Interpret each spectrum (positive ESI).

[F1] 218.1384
>60%: 86.097 [C5H12N+] | 25-60%: 132.102 [C6H14NO2+ loss of C4H6O2]; 156.074 | 5-25%: 59.050 [C3H7O+]; 87.044 [C4H7O2+]; 111.044 [C6H7O2+]; 112.047; 155.070 [C8H11O3+ loss of C2H9NO]; 172.133 [C9H18NO2+ loss of CH2O2]; 174.084
ID: Composition C10H20NO4+; not identified further. Class: Carboxylic acids and derivatives. Confidence 1.00. It comes off at 7.9 min.

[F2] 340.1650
>60%: 340.165 [C19H22N3O3+ precursor] | 25-60%: 177.102 [C10H13N2O+] | 5-25%: 149.107 [C9H13N2+]; 195.112 [C10H15N2O2+]; 262.133 [C17H16N3+ loss of C2H6O3]; 291.136 [C18H17N3O+•]; 292.144 [C18H18N3O+ loss of CH4O2]; 294.160 [C18H20N3O+ loss of CH2O2]; 322.155 [C19H20N3O2+ loss of H2O] | <5%: 205.096 [C11H13N2O2+]
ID: C19H22N3O3+; most likely C19H21N3O3 as [M+H]+. No structure assigned. Confidence 0.76. It comes off at 8.0 min.

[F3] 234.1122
>60%: 112.075 [C6H10NO+] | 25-60%: 140.070 [C7H10NO2+ loss of C6H6O]; 234.112 [C13H16NO3+ precursor] | 5-25%: 84.081 [C5H10N+]; 120.081 [C8H10N+]; 175.086; 179.167; 224.782 | <5%: 130.065 [C9H8N+]; 179.175
ID: C13H16NO3+; most likely C13H15NO3 as [M+H]+. No structure assigned. Class: Organooxygen compounds. Confidence 0.96. It comes off at 8.2 min.
Chance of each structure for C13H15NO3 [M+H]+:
  1-[2-(4-hydroxyphenyl)-2-oxoethyl]piperidin-2-one, O=C(CN1CCCCC1=O)c1ccc(O)cc1 0.50
  1-[2-(2-hydroxyphenyl)-2-oxoethyl]piperidin-2-one, O=C(CN1CCCCC1=O)c1ccccc1O 0.16
  other 0.34

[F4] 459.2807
>60%: 72.081 [C4H10N+]; 86.097 [C5H12N+] | 25-60%: 185.165 [C10H21N2O+]; 213.159 [C11H21N2O2+]; 247.128 [C10H19N2O5+]; 459.280 [C21H39N4O7+ precursor] | 5-25%: 132.102 [C6H14NO2+]; 201.123 [C9H17N2O3+]; 229.118 [C10H17N2O4+]; 328.186 [C15H26N3O5+]
ID: C21H39N4O7+; most likely C21H38N4O7 as [M+H]+. No structure assigned. Confidence 0.98. It comes off at 8.4 min.

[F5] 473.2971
>60%: 86.097 [C5H12N+] | 25-60%: 185.165 [C10H21N2O+]; 215.138 [C10H19N2O3+]; 231.170 [C11H23N2O3+]; 243.134 [C11H19N2O4+]; 473.295 [C22H41N4O7+ precursor] | 5-25%: 72.081 [C4H10N+]; 197.128 [C10H17N2O2+]; 261.144 [C11H21N2O5+]; 356.217 [C17H30N3O5+]
ID: C22H41N4O7+; most likely C22H40N4O7 as [M+H]+. No structure assigned. Confidence 0.94. It comes off at 8.1 min.

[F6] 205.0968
>60%: 188.070 [C11H10NO2+ loss of NH3] | 25-60%: 146.060 [C9H8NO+ loss of C2H5NO] | 5-25%: 144.081 [C10H10N+ loss of CH3NO2]; 159.091 [C10H11N2+ loss of CH2O2] | <5%: 170.060 [C11H8NO+ loss of H2O + NH3]; 179.165; 179.174; 179.183
ID: Tryptophan, C11H12N2O2, [M+H]+, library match (level 2). SMILES c1(CC(N)C(=O)O)c[nH]c2ccccc12 Could also be O=C(O)CNCc1c[nH]c2ccccc12. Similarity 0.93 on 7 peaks. It comes off at 8.2 min.

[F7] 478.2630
>60%: 478.263 [C21H37N5NaO6+ precursor] | 5-25%: 179.173; 179.182; 268.127 [C10H19N3NaO4+]; 335.205 [C15H28N4NaO3+]; 381.211 [C16H30N4NaO5+ loss of C5H7NO]; 461.237 [C21H34N4NaO6+ loss of NH3] | <5%: 179.144; 179.841; 304.049
ID: C21H37N5NaO6+; most likely C21H37N5O6 as [M+Na]+. No structure assigned. Another ion of the same compound would help confirm this. Confidence 0.93. It comes off at 8.0 min.

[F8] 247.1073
>60%: 159.091 [C10H11N2+ tryptophan immonium]; 188.070 [C11H10NO2+ from *C(Cc1c[nH]c2ccccc12)C(=O)O]; 201.102 [C12H13N2O+ loss of CH2O2] | 25-60%: 130.065 [C9H8N+ indolylmethyl (quinolinium)] | 5-25%: 121.047; 146.060 [C9H8NO+]; 170.060 [C11H8NO+ loss of C2H7NO2]; 187.086 [C11H11N2O+ loss of C2H4O2]; 205.097 [C11H13N2O2+ loss of C2H2O] | <5%: 132.081 [C9H10N+ from *Cc1c[nH]c2ccccc12]
ID: [M+H]+ of N-Acetyltryptophan (C13H14N2O3); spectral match. CC(=O)NC(Cc1c[nH]c2ccccc12)C(=O)O. It comes off at 8.1 min.

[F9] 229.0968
>60%: 159.091 [C10H11N2+ tryptophan immonium]; 187.086 [C11H11N2O+ loss of C2H2O]; 201.102 [C12H13N2O+ loss of CO] | 25-60%: 170.060 [C11H8NO+ loss of C2H5NO] | 5-25%: 70.066; 169.076 [C11H9N2+ loss of C2H4O2]; 179.179; 183.092 [C12H11N2+ loss of CH2O2]; 211.086 [C13H11N2O+ loss of H2O]; 229.097 [C13H13N2O2+ precursor]
ID: Neutral formula C13H14N2O3 ([M+H-H2O]+); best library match N-Acetyltryptophan, SMILES CC(=O)NC(Cc1c[nH]c2ccccc12)C(=O)O. No standard was run, so an isomer is possible. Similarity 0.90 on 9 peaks. It comes off at 8.2 min.

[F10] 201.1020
>60%: 159.091 [C10H11N2+ loss of C2H2O] | 5-25%: 132.081 [C9H10N+ loss of C3H3NO]; 201.102 [C12H13N2O+ precursor]
ID: Composition C12H13N2O+; not identified further. May be an in-source fragment. Confidence 0.99. It comes off at 8.2 min.

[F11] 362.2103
>60%: 203.121 [C9H19N2OS+]; 231.116 [C10H19N2O2S+] | 25-60%: 104.053 [C4H10NS+]; 158.100 [C8H16NS+] | 5-25%: 56.050 [C3H6N+]; 72.081 [C4H10N+]; 231.169 [C11H23N2O3+]; 362.210 [C16H32N3O4S+ precursor] | <5%: 86.097 [C5H12N+]
ID: C16H32N3O4S+; most likely C16H31N3O4S as [M+H]+. No structure assigned. Confidence 0.97. It comes off at 7.9 min.

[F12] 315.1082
>60%: 315.108 [C15H15N4O4+ precursor] | 25-60%: 258.087 [C13H12N3O3+ loss of C2H3NO] | 5-25%: 159.091 [C10H11N2+]; 184.087 [C11H10N3+]; 216.113 [C12H14N3O+ loss of C3HNO3]; 272.102 [C14H14N3O3+ loss of HNCO]; 283.082 [C14H11N4O3+ loss of CH4O] | <5%: 214.097 [C12H12N3O+]; 230.092 [C12H12N3O2+ loss of C3H3NO2]
ID: C15H15N4O4+; most likely C15H14N4O4 as [M+H]+. No structure assigned. Confidence 0.97. It comes off at 8.4 min.

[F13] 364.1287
>60%: 247.086 [C16H11N2O+]; 346.118 [C20H16N3O3+ loss of H2O] | 25-60%: 72.045 [C3H6NO+]; 318.123 [C19H16N3O2+ loss of CH2O2] | 5-25%: 364.128 [C20H18N3O4+ precursor] | <5%: 179.153; 179.177; 304.052
ID: Composition C20H18N3O4+; not identified further. Confidence 0.96. It comes off at 8.3 min.

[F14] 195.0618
>60%: 106.998 [C3H7S2+ loss of C3H8N2O] | 25-60%: 118.032 [C4H8NOS+ loss of C2H7NS]; 147.058 [C5H11N2OS+ loss of CH4S] | 5-25%: 71.061 [C3H7N2+]; 78.967 [CH3S2+]; 124.025 [C3H10NS2+ loss of C3H5NO]; 178.035 [C6H12NOS2+ loss of NH3]; 195.062 [C6H15N2OS2+ precursor]
ID: C6H15N2OS2+; most likely C6H14N2OS2 as [M+H]+. No structure assigned. Confidence 0.99. It comes off at 8.2 min.

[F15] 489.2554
>60%: 201.123 [C9H17N2O3+] | 25-60%: 86.097 [C5H12N+]; 197.128 [C10H17N2O2+]; 243.134 [C11H19N2O4+]; 261.144 [C11H21N2O5+]; 358.160 [C15H24N3O7+]; 489.255 [C21H37N4O9+ precursor] | 5-25%: 132.101 [C6H14NO2+]; 179.179 [C13H23+]; 229.118 [C10H17N2O4+]
ID: C21H37N4O9+; most likely C21H36N4O9 as [M+H]+. No structure assigned. Confidence 0.94. It comes off at 8.0 min.

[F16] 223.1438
>60%: 150.055 [C8H8NO2+ loss of C4H11N] | 25-60%: 223.144 [C12H19N2O2+ precursor] | 5-25%: 206.117 [C12H16NO2+ loss of NH3]
ID: Composition C12H19N2O2+; not identified further. Confidence 0.96. It comes off at 8.1 min.

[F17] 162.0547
>60%: 118.065 [C8H8N+ loss of CO2] | 25-60%: 162.055 [C9H8NO2+ precursor] | 5-25%: 100.076; 144.044 [C9H6NO+ loss of H2O] | <5%: 116.049 [C8H6N+ loss of CH2O2]
ID: Neutral formula C9H7NO2 ([M+H]+); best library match Indole-3-carboxylic acid, SMILES O=C(O)c1c[nH]c2ccccc12. Isomers are not excluded. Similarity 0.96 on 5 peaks. It comes off at 8.3 min.

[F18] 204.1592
>60%: 62.061 [C2H8NO+] | 5-25%: 55.055 [C4H7+]; 88.039 [C3H6NO2+]; 97.101 [C7H13+]; 125.096 [C8H13O+ loss of C2H9NO2]; 179.169; 186.148 [C10H20NO2+ loss of H2O] | <5%: 179.178
ID: C10H22NO3+; most likely C10H21NO3 as [M+H]+. No structure assigned. Confidence 0.98. It comes off at 8.2 min.
Chance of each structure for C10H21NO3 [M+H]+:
  CCCCCC(O)CC(=O)NCCO (in silico) 0.13
  other 0.87

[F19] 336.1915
>60%: 120.081 [C8H10N+] | 25-60%: 177.102 [C10H13N2O+]; 205.097 [C11H13N2O2+] | 5-25%: 86.097 [C5H12N+]; 132.102 [C6H14NO2+]; 189.123 [C8H17N2O3+]; 336.192 [C17H26N3O4+ precursor] | <5%: 143.118 [C7H15N2O+]; 304.052
ID: C17H26N3O4+; most likely C17H25N3O4 as [M+H]+. No structure assigned. Confidence 0.98. It comes off at 8.3 min.
Chance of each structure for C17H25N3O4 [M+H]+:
  Gly-Phe-Leu, CC(C)CC(NC(=O)C(Cc1ccccc1)NC(=O)CN)C(=O)O 0.20
  Gly-Phe-Ile, CCC(C)C(NC(=O)C(Cc1ccccc1)NC(=O)CN)C(=O)O 0.06
  Phe-Gly-Leu, CC(C)CC(NC(=O)CNC(=O)C(N)Cc1ccccc1)C(=O)O 0.03
  other 0.71

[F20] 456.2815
>60%: 200.139 [C9H18N3O2+]; 341.218 [C16H29N4O4+] | 25-60%: 86.097 [C5H12N+]; 228.134 [C10H18N3O3+] | 5-25%: 116.070 [C5H10NO2+]; 183.113 [C9H15N2O2+]; 229.154 [C11H21N2O3+]; 456.281 [C21H38N5O6+ precursor] | <5%: 155.117 [C8H15N2O+]; 282.181 [C14H24N3O3+]
ID: C21H38N5O6+; most likely C21H37N5O6 as [M+H]+. No structure assigned. Confidence 0.99. It comes off at 8.0 min.

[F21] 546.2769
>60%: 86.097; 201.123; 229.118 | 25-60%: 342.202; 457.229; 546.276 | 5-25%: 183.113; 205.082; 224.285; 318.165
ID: No confident match or formula. It comes off at 7.9 min.

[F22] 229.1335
>60%: 197.107 [C13H13N2+ loss of CH4O]; 229.133 [C14H17N2O+ precursor] | 5-25%: 198.115 [C13H14N2+•]
ID: Composition C14H17N2O+; not identified further. Confidence 0.99. It comes off at 8.1 min.

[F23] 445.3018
>60%: 86.097 [C5H12N+]; 233.149 [C10H21N2O4+] | 25-60%: 72.081 [C4H10N+]; 74.060 [C3H8NO+]; 185.165 [C10H21N2O+]; 213.160 [C11H21N2O2+]; 445.301 [C21H41N4O6+ precursor] | 5-25%: 132.102 [C6H14NO2+]; 314.207 [C15H28N3O4+]; 427.292
ID: C21H41N4O6+; most likely C21H40N4O6 as [M+H]+. No structure assigned. Confidence 0.98. It comes off at 8.3 min.

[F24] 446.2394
>60%: 86.097 [C5H12N+]; 242.150 [C11H20N3O3+] | 25-60%: 131.118 [C6H15N2O+]; 446.240 [C22H32N5O5+ precursor] | 5-25%: 188.071 [C11H10NO2+]; 205.097 [C11H13N2O2+]; 208.097 [C11H14NO3+]; 225.123 [C11H17N2O3+]; 315.145 [C16H19N4O3+]; 316.129 [C16H18N3O4+]
ID: C22H32N5O5+; most likely C22H31N5O5 as [M+H]+. No structure assigned. Confidence 0.99. It comes off at 8.2 min.
Chance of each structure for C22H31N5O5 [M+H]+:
  CC(C)CC(N)C(=O)NC(CCC(N)=O)C(=O)NC(Cc1c[nH]c2ccccc12)C(=O)O 0.43
  CCC(C)C(N)C(=O)NC(CCC(N)=O)C(=O)NC(Cc1c[nH]c2ccccc12)C(=O)O 0.10
  other 0.47

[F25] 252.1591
>60%: 252.159 [C14H22NO3+ precursor] | 25-60%: 234.148 [C14H20NO2+ loss of H2O] | 5-25%: 109.065 [C7H9O+]; 126.091 [C7H12NO+]; 152.070 [C8H10NO2+]; 168.102 [C9H14NO2+ loss of C5H8O]; 205.122 [C13H17O2+ loss of CH5NO]; 209.153 [C13H21O2+ loss of HNCO] | <5%: 84.081 [C5H10N+]; 120.081 [C8H10N+]
ID: C14H22NO3+; most likely C14H21NO3 as [M+H]+. No structure assigned. Confidence 0.98. It comes off at 8.3 min.

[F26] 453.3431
>60%: 453.343 [C24H45N4O4+ precursor] | 5-25%: 100.112 [C6H14N+]; 209.165 [C12H21N2O+]; 210.149 [C12H20NO2+]; 226.191 [C12H24N3O+]; 336.228 [C18H30N3O3+]; 435.331 [C24H43N4O3+ loss of H2O] | <5%: 179.171; 304.042; 326.279 [C18H36N3O2+]
ID: Composition C24H45N4O4+; not identified further. Confidence 1.00. It comes off at 8.0 min.

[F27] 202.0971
>60%: 130.065 [C9H8N+ loss of C2H4N2O]; 160.075 [C10H10NO+ loss of CH2N2]; 185.071 [C11H9N2O+ loss of NH3] | 25-60%: 118.065 [C8H8N+ loss of C3H4N2O]; 132.081 [C9H10N+ loss of C2H2N2O]; 157.076 [C10H9N2+ loss of CH3NO]; 158.060 [C10H8NO+ loss of CH4N2]; 202.097 [C11H12N3O+ precursor] | 5-25%: 85.040 [C3H5N2O+]; 145.076 [C9H9N2+ loss of C2H3NO]
ID: Composition C11H12N3O+; not identified further. Confidence 0.99. It comes off at 8.0 min.

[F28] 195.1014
>60%: 195.101 [C11H15O3+ precursor] | 5-25%: 57.070 [C4H9+]; 67.055 [C5H7+]; 83.013 [C4H3O2+]; 95.049 [C6H7O+]; 95.085 [C7H11+]; 123.080 [C8H11O+ loss of C3H4O2]; 125.023 [C6H5O3+ loss of C5H10]; 139.039 [C7H7O3+ loss of C4H8]; 155.076
ID: Composition C11H15O3+; not identified further. Confidence 1.00. It comes off at 8.2 min.

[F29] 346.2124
>60%: 187.123 [C12H15N2+]; 215.139 [C10H19N2O3+] | 25-60%: 301.154 [C17H21N2O3+ loss of C2H7N]; 346.212 [C19H28N3O3+ precursor] | 5-25%: 72.081 [C4H10N+]; 84.045 [C4H6NO+]; 86.097 [C5H12N+]; 130.065 [C9H8N+]; 144.081 [C10H10N+]; 169.133 [C9H17N2O+]
ID: C19H28N3O3+; most likely C19H27N3O3 as [M+H]+. No structure assigned. Confidence 0.99. It comes off at 8.1 min.
Chance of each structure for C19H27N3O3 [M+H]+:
  CC(C)CC(NC(=O)C(Cc1c[nH]c2ccccc12)N(C)C)C(=O)O (in silico) 0.06
  CCC(C)C(NC(=O)C(Cc1c[nH]c2ccccc12)N(C)C)C(=O)O (in silico) 0.04
  other 0.90

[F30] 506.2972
>60%: 86.097 [C5H12N+]; 101.071 [C4H9N2O+]; 276.134 [C14H18N3O3+]; 277.118 [C14H17N2O4+]; 294.144 [C14H20N3O4+]; 506.297 [C25H40N5O6+ precursor] | 25-60%: 72.081 [C4H10N+]; 166.086 [C9H12NO2+]; 185.165 [C10H21N2O+]; 341.217 [C16H29N4O4+]
ID: C25H40N5O6+; most likely C25H39N5O6 as [M+H]+. No structure assigned. Confidence 0.97. It comes off at 8.3 min.
Chance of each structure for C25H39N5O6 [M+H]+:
  CCC(C)C(N)C(=O)NC(C(=O)NC(CCC(N)=O)C(=O)NC(Cc1ccccc1)C(=O)O)C(C)C (in silico) 0.20
  other 0.80

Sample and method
Sample metadata: method: positive ionization, MS/MS, C18 HPLC-HRMS; run type: pooled QC
Study: Comparative metabolomics with Metaboseek reveals functions of peroxisomal alpha-oxidation in C. elegans
Tags: metabolomics, C. elegans, alpha-oxidation, beta-oxidation, peroxisome, comparative
